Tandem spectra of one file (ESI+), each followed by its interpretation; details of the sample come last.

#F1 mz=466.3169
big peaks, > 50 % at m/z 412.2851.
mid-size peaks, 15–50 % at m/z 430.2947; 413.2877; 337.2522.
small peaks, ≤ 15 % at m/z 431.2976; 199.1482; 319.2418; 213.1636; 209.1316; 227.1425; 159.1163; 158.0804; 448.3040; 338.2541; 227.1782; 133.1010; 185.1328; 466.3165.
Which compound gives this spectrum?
Neutral formula C26H43NO6 ([M+H]+); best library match glycocholic acid, SMILES CC(CCC(O)=NCC(=O)O)C1CCC2C3C(O)CC4CC(O)CCC4(C)C3CC(O)C12C. (Steroids and steroid derivatives). Observed at 183 s.
Assigned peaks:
  158.0804 = C7H12NO3+ from *C(C)CCC(O)=NCC(=O)O
  159.1163 = C12H15+
  185.1328 = C14H17+
  199.1482 = C15H19+
  209.1316 = C16H17+
  213.1636 = C16H21+
  227.1425 = C16H19O+
  227.1782 = C17H23+
  319.2418 = C24H31+ (loss of C2H13NO6)
  337.2522 = C24H33O+ (loss of C2H11NO5)
  412.2851 = C26H38NO3+ (loss of 3 H2O)
  430.2947 = C26H40NO4+ (loss of 2 H2O)
  448.3040 = C26H42NO5+ (loss of H2O)
  466.3165 = C26H44NO6+ (precursor)

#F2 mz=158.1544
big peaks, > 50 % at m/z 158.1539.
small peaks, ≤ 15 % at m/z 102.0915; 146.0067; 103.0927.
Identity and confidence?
Likely formula C9H19NO ([M+H]+, ion C9H20NO+). (p = 0.98). Observed at 198 s.
Chance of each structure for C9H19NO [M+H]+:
  N-(2-methylpropyl)pentanamide, CCCCC(=O)NCC(C)C (6%)
  N,N-dibutylformamide, CCCCN(C=O)CCCC (3%)
  3-methyl-N-(2-methylpropyl)butanamide, CC(C)CNC(=O)CC(C)C (3%)
  none of these (88%)
Assigned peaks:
  102.0915 = C5H12NO+ (loss of C4H8)
  158.1539 = C9H20NO+ (precursor)

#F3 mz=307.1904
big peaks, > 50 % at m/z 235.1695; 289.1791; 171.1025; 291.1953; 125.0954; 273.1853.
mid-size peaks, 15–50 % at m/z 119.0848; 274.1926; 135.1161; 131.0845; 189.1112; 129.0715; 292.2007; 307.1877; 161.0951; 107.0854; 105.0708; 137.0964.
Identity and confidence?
Ion formula C18H27O4+; adduct and structure open. (p = 0.99). Observed at 211 s.
Assigned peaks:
  105.0708 = C8H9+
  107.0854 = C8H11+
  119.0848 = C9H11+ (loss of C9H16O4)
  125.0954 = C8H13O+ (loss of C10H14O3)
  131.0845 = C10H11+ (loss of C8H16O4)
  135.1161 = C10H15+ (loss of C8H12O4)
  137.0964 = C9H13O+ (loss of C9H14O3)
  161.0951 = C11H13O+ (loss of C7H14O3)
  171.1025 = C9H15O3+ (loss of C9H12O)
  189.1112 = C9H17O4+ (loss of C9H10)
  235.1695 = C15H23O2+ (loss of C3H4O2)
  289.1791 = C18H25O3+ (loss of H2O)
  307.1877 = C18H27O4+ (precursor)

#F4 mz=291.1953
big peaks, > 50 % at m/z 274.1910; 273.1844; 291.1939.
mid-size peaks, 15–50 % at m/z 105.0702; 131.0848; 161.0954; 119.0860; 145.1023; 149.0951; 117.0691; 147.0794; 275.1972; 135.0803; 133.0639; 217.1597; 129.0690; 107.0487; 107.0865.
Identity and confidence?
Ion formula C18H27O3+; adduct and structure open. (p = 1.00). Observed at 214 s.
Assigned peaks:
  105.0702 = C8H9+ (loss of C10H18O3)
  107.0487 = C7H7O+ (loss of C11H20O2)
  107.0865 = C8H11+ (loss of C10H16O3)
  117.0691 = C9H9+ (loss of C9H18O3)
  119.0860 = C9H11+ (loss of C9H16O3)
  129.0690 = C10H9+ (loss of C8H18O3)
  131.0848 = C10H11+ (loss of C8H16O3)
  133.0639 = C9H9O+ (loss of C9H18O2)
  135.0803 = C9H11O+ (loss of C9H16O2)
  147.0794 = C10H11O+ (loss of C8H16O2)
  149.0951 = C10H13O+ (loss of C8H14O2)
  161.0954 = C11H13O+ (loss of C7H14O2)
  217.1597 = C15H21O+ (loss of C3H6O2)
  273.1844 = C18H25O2+ (loss of H2O)
  274.1910 = C18H26O2+•
  291.1939 = C18H27O3+ (precursor)

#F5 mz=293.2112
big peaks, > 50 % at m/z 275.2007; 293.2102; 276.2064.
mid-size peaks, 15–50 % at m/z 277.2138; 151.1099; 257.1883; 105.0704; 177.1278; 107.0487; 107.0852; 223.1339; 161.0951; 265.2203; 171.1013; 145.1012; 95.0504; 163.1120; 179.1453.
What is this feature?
Ion formula C18H29O3+; adduct and structure open. (p = 1.00). Observed at 224 s.
Chance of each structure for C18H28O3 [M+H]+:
  FA 18:4+1O, CCC=CCC1C(=O)C=CC1CCCCCCCC(=O)O (20%)
  10-OPDA, CCC=CCC1C=CC(=O)C1CCCCCCCC(=O)O (17%)
  none of these (63%)
Assigned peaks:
  105.0704 = C8H9+ (loss of C10H20O3)
  107.0487 = C7H7O+ (loss of C11H22O2)
  107.0852 = C8H11+ (loss of C10H18O3)
  145.1012 = C11H13+ (loss of C7H16O3)
  161.0951 = C11H13O+ (loss of C7H16O2)
  163.1120 = C11H15O+ (loss of C7H14O2)
  171.1013 = C9H15O3+ (loss of C9H14)
  177.1278 = C12H17O+ (loss of C6H12O2)
  223.1339 = C13H19O3+ (loss of C5H10)
  257.1883 = C18H25O+ (loss of 2 H2O)
  275.2007 = C18H27O2+ (loss of H2O)
  276.2064 = C18H28O2+•
  293.2102 = C18H29O3+ (precursor)

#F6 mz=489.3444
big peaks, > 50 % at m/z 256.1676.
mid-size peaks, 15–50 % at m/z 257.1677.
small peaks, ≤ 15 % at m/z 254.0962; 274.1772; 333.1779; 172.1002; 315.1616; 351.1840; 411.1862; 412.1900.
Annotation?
Likely formula C15H23NO ([2M+Na]+, ion C30H46N2NaO2+). Class: Benzene and substituted derivatives. Another ion of the same compound would help confirm this. (p = 0.92). Observed at 272 s.
Assigned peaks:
  256.1676 = C15H23NNaO+
  274.1772 = C15H25NNaO2+

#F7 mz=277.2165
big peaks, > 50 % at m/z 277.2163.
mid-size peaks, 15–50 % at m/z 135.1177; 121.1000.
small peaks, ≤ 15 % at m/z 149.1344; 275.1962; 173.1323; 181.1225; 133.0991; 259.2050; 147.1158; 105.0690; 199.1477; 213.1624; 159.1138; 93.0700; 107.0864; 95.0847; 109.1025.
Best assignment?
Ion formula C18H29O2+; adduct and structure open. (p = 1.00). Observed at 285 s.
Assigned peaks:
  93.0700 = C7H9+ (loss of C11H20O2)
  95.0847 = C7H11+ (loss of C11H18O2)
  105.0690 = C8H9+ (loss of C10H20O2)
  107.0864 = C8H11+ (loss of C10H18O2)
  121.1000 = C9H13+ (loss of C9H16O2)
  135.1177 = C10H15+ (loss of C8H14O2)
  147.1158 = C11H15+ (loss of C7H14O2)
  173.1323 = C13H17+ (loss of C5H12O2)
  181.1225 = C11H17O2+ (loss of C7H12)
  199.1477 = C15H19+ (loss of C3H10O2)
  213.1624 = C16H21+ (loss of C2H8O2)
  259.2050 = C18H27O+ (loss of H2O)
  277.2163 = C18H29O2+ (precursor)

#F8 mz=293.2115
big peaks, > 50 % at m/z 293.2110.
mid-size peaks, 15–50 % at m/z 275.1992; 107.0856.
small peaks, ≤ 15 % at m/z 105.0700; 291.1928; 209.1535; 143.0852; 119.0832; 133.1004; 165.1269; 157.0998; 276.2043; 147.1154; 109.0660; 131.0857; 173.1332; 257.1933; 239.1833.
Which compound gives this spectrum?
Ion formula C18H29O3+; adduct and structure open. (p = 1.00). Observed at 289 s.
Chance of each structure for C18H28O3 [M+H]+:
  FA 18:4+1O, CCC=CCC1C(=O)C=CC1CCCCCCCC(=O)O (10%)
  none of these (90%)
Assigned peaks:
  105.0700 = C8H9+ (loss of C10H20O3)
  107.0856 = C8H11+ (loss of C10H18O3)
  131.0857 = C10H11+ (loss of C8H18O3)
  133.1004 = C10H13+ (loss of C8H16O3)
  143.0852 = C11H11+ (loss of C7H18O3)
  165.1269 = C11H17O+ (loss of C7H12O2)
  173.1332 = C13H17+ (loss of C5H12O3)
  209.1535 = C13H21O2+ (loss of C5H8O)
  275.1992 = C18H27O2+ (loss of H2O)
  293.2110 = C18H29O3+ (precursor)

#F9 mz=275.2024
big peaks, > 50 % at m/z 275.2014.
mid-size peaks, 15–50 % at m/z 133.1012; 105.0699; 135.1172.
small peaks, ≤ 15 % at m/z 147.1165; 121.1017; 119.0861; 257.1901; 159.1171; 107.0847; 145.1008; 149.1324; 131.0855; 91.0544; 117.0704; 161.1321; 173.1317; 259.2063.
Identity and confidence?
Ion formula C18H27O2+; adduct and structure open. (p = 1.00). Observed at 298 s.
Assigned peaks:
  91.0544 = C7H7+ (loss of C11H20O2)
  105.0699 = C8H9+ (loss of C10H18O2)
  107.0847 = C8H11+ (loss of C10H16O2)
  117.0704 = C9H9+ (loss of C9H18O2)
  119.0861 = C9H11+ (loss of C9H16O2)
  121.1017 = C9H13+ (loss of C9H14O2)
  131.0855 = C10H11+ (loss of C8H16O2)
  133.1012 = C10H13+ (loss of C8H14O2)
  135.1172 = C10H15+ (loss of C8H12O2)
  145.1008 = C11H13+ (loss of C7H14O2)
  147.1165 = C11H15+ (loss of C7H12O2)
  149.1324 = C11H17+ (loss of C7H10O2)
  159.1171 = C12H15+ (loss of C6H12O2)
  161.1321 = C12H17+ (loss of C6H10O2)
  173.1317 = C13H17+ (loss of C5H10O2)
  257.1901 = C18H25O+ (loss of H2O)
  275.2014 = C18H27O2+ (precursor)

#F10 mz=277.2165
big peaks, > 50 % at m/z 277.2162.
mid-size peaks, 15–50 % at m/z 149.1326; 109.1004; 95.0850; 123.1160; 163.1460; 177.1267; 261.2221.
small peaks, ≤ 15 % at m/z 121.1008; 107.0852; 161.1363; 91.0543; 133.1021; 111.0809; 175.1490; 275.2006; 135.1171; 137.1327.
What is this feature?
Ion formula C18H29O2+; adduct and structure open. (p = 1.00). Observed at 336 s.
Assigned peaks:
  91.0543 = C7H7+ (loss of C11H22O2)
  95.0850 = C7H11+ (loss of C11H18O2)
  107.0852 = C8H11+ (loss of C10H18O2)
  109.1004 = C8H13+ (loss of C10H16O2)
  111.0809 = C7H11O+ (loss of C11H18O)
  121.1008 = C9H13+ (loss of C9H16O2)
  123.1160 = C9H15+ (loss of C9H14O2)
  133.1021 = C10H13+ (loss of C8H16O2)
  135.1171 = C10H15+ (loss of C8H14O2)
  137.1327 = C10H17+ (loss of C8H12O2)
  149.1326 = C11H17+ (loss of C7H12O2)
  175.1490 = C13H19+ (loss of C5H10O2)
  177.1267 = C12H17O+ (loss of C6H12O)
  277.2162 = C18H29O2+ (precursor)

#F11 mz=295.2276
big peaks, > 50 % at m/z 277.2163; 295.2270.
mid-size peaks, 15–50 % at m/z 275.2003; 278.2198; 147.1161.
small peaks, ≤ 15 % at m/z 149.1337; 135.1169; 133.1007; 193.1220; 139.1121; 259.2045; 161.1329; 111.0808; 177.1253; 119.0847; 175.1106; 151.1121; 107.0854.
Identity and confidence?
Ion formula C18H31O3+; adduct and structure open. (p = 1.00). Observed at 337 s.
Assigned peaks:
  107.0854 = C8H11+ (loss of C10H20O3)
  111.0808 = C7H11O+ (loss of C11H20O2)
  119.0847 = C9H11+ (loss of C9H20O3)
  133.1007 = C10H13+ (loss of C8H18O3)
  135.1169 = C10H15+ (loss of C8H16O3)
  139.1121 = C9H15O+ (loss of C9H16O2)
  147.1161 = C11H15+ (loss of C7H16O3)
  151.1121 = C10H15O+ (loss of C8H16O2)
  161.1329 = C12H17+ (loss of C6H14O3)
  193.1220 = C12H17O2+ (loss of C6H14O)
  259.2045 = C18H27O+ (loss of 2 H2O)
  277.2163 = C18H29O2+ (loss of H2O)
  295.2270 = C18H31O3+ (precursor)

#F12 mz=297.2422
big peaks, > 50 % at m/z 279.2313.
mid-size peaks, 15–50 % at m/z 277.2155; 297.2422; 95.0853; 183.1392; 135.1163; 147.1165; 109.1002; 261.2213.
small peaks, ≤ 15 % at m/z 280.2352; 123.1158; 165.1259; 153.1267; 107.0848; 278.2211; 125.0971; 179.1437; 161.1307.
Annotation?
Ion formula C18H33O3+; adduct and structure open. (p = 1.00). Observed at 370 s.
Assigned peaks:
  95.0853 = C7H11+
  107.0848 = C8H11+ (loss of C10H22O3)
  109.1002 = C8H13+ (loss of C10H20O3)
  123.1158 = C9H15+ (loss of C9H18O3)
  125.0971 = C8H13O+ (loss of C10H20O2)
  135.1163 = C10H15+ (loss of C8H18O3)
  147.1165 = C11H15+ (loss of C7H18O3)
  153.1267 = C10H17O+ (loss of C8H16O2)
  179.1437 = C12H19O+ (loss of C6H14O2)
  261.2213 = C18H29O+ (loss of 2 H2O)
  279.2313 = C18H31O2+ (loss of H2O)
  297.2422 = C18H33O3+ (precursor)

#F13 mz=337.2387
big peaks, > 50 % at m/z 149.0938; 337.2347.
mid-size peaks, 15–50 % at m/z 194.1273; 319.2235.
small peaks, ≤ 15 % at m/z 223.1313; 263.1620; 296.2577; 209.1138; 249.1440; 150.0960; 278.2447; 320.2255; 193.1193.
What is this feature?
Unassigned. Observed at 371 s.

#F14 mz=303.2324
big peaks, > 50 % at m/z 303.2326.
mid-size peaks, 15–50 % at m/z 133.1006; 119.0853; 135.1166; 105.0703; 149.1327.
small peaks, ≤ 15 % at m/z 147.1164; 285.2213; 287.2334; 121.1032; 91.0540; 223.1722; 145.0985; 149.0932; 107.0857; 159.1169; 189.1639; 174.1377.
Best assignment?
Ion formula C20H31O2+; adduct and structure open. (p = 1.00). Observed at 376 s.
Assigned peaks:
  91.0540 = C7H7+
  105.0703 = C8H9+ (loss of C12H22O2)
  107.0857 = C8H11+ (loss of C12H20O2)
  119.0853 = C9H11+ (loss of C11H20O2)
  133.1006 = C10H13+ (loss of C10H18O2)
  135.1166 = C10H15+ (loss of C10H16O2)
  147.1164 = C11H15+ (loss of C9H16O2)
  149.1327 = C11H17+ (loss of C9H14O2)
  159.1169 = C12H15+ (loss of C8H16O2)
  189.1639 = C14H21+ (loss of C6H10O2)
  285.2213 = C20H29O+ (loss of H2O)
  303.2326 = C20H31O2+ (precursor)

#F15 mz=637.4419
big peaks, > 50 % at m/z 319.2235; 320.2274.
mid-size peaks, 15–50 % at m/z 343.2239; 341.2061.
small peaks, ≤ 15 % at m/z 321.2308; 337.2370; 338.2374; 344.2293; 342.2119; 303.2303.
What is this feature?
Unassigned. Observed at 389 s.

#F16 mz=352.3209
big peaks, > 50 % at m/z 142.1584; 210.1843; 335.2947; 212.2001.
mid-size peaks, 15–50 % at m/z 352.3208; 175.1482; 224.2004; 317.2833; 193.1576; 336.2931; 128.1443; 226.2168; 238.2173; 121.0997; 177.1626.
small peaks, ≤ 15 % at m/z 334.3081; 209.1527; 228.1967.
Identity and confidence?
Likely formula C22H41NO2 ([M+H]+, ion C22H42NO2+). (p = 0.74). Observed at 444 s.
Assigned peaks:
  128.1443 = C8H18N+
  142.1584 = C9H20N+
  175.1482 = C13H19+ (loss of C9H23NO2)
  177.1626 = C13H21+ (loss of C9H21NO2)
  193.1576 = C13H21O+ (loss of C9H21NO)
  209.1527 = C13H21O2+ (loss of C9H21N)
  210.1843 = C13H24NO+ (loss of C9H18O)
  212.2001 = C13H26NO+ (loss of C9H16O)
  224.2004 = C14H26NO+ (loss of C8H16O)
  226.2168 = C14H28NO+ (loss of C8H14O)
  228.1967 = C13H26NO2+ (loss of C9H16)
  238.2173 = C15H28NO+ (loss of C7H14O)
  317.2833 = C22H37O+ (loss of H2O + NH3)
  334.3081 = C22H40NO+ (loss of H2O)
  335.2947 = C22H39O2+ (loss of NH3)
  352.3208 = C22H42NO2+ (precursor)

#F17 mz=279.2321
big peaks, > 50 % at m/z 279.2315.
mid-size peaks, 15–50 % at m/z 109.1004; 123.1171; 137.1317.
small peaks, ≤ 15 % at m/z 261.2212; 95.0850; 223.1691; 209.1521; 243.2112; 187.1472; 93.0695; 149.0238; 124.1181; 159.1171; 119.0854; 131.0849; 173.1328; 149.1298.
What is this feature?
Ion formula C18H31O2+; adduct and structure open. (p = 1.00). Observed at 447 s.
Assigned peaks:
  93.0695 = C7H9+ (loss of C11H22O2)
  95.0850 = C7H11+ (loss of C11H20O2)
  109.1004 = C8H13+ (loss of C10H18O2)
  119.0854 = C9H11+ (loss of C9H20O2)
  123.1171 = C9H15+ (loss of C9H16O2)
  131.0849 = C10H11+ (loss of C8H20O2)
  137.1317 = C10H17+ (loss of C8H14O2)
  209.1521 = C13H21O2+ (loss of C5H10)
  223.1691 = C14H23O2+ (loss of C4H8)
  243.2112 = C18H27+ (loss of 2 H2O)
  261.2212 = C18H29O+ (loss of H2O)
  279.2315 = C18H31O2+ (precursor)

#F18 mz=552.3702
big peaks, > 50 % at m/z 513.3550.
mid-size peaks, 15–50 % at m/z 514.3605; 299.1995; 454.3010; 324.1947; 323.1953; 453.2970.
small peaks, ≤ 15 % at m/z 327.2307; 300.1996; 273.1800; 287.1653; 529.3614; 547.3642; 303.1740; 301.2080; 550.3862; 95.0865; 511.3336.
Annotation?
Unknown. Observed at 465 s.

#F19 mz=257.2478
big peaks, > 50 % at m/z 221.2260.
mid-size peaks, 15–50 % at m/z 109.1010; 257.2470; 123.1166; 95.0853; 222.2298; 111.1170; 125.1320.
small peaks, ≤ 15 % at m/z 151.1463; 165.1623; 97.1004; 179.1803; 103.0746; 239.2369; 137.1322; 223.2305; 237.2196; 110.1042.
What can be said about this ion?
Ion formula C16H33O2+; adduct and structure open. (p = 1.00). Observed at 500 s.
Assigned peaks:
  95.0853 = C7H11+ (loss of C9H22O2)
  97.1004 = C7H13+ (loss of C9H20O2)
  103.0746 = C5H11O2+ (loss of C11H22)
  109.1010 = C8H13+ (loss of C8H20O2)
  111.1170 = C8H15+ (loss of C8H18O2)
  123.1166 = C9H15+ (loss of C7H18O2)
  125.1320 = C9H17+ (loss of C7H16O2)
  137.1322 = C10H17+ (loss of C6H16O2)
  179.1803 = C13H23+ (loss of C3H10O2)
  221.2260 = C16H29+ (loss of 2 H2O)
  239.2369 = C16H31O+ (loss of H2O)
  257.2470 = C16H33O2+ (precursor)

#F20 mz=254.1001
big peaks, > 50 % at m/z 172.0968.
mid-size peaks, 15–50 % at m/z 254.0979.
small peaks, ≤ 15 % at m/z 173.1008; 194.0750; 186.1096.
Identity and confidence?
Likely formula C10H17NO5 ([M+Na]+, ion C10H17NNaO5+). Class: Carboxylic acids and derivatives. (p = 0.91). Observed at 574 s.
Chance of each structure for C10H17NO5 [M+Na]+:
  2-[acetyl(2-acetyloxyethyl)amino]ethyl acetate, CC(=O)OCCN(CCOC(C)=O)C(C)=O (42%)
  (2-acetamido-3-acetyloxybutyl) acetate, CC(=O)NC(COC(C)=O)C(C)OC(C)=O (4%)
  CC(=O)OCC(COC(C)=O)N(C)C(C)=O (in silico) (3%)
  none of these (51%)
Assigned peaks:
  172.0968 = C8H14NO3+ (loss of C2H3NaO2)
  254.0979 = C10H17NNaO5+ (precursor)

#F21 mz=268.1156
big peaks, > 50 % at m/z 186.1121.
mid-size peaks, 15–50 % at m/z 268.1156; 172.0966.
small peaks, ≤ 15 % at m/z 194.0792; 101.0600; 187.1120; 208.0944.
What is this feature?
Likely formula C11H19NO5 ([M+Na]+, ion C11H19NNaO5+). Class: Carboxylic acids and derivatives. (p = 0.96). Observed at 733 s.
Chance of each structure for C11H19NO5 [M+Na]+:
  CCC(=O)OCCN(CCOC(C)=O)C(C)=O (in silico) (11%)
  2-[formyl(2-propanoyloxyethyl)amino]ethyl propanoate, CCC(=O)OCCN(C=O)CCOC(=O)CC (9%)
  none of these (80%)
Assigned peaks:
  101.0600 = C5H9O2+ (loss of C6H10NNaO3)
  172.0966 = C8H14NO3+ (loss of C3H5NaO2)
  186.1121 = C9H16NO3+ (loss of C2H3NaO2)
  194.0792 = C8H13NNaO3+ (loss of C3H6O2)
  208.0944 = C9H15NNaO3+ (loss of C2H4O2)
  268.1156 = C11H19NNaO5+ (precursor)

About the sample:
Sample origin: Cyanobacteria
Instrument: maXis
Dataset: Cyanobacteria Plate 32 33 34
MassIVE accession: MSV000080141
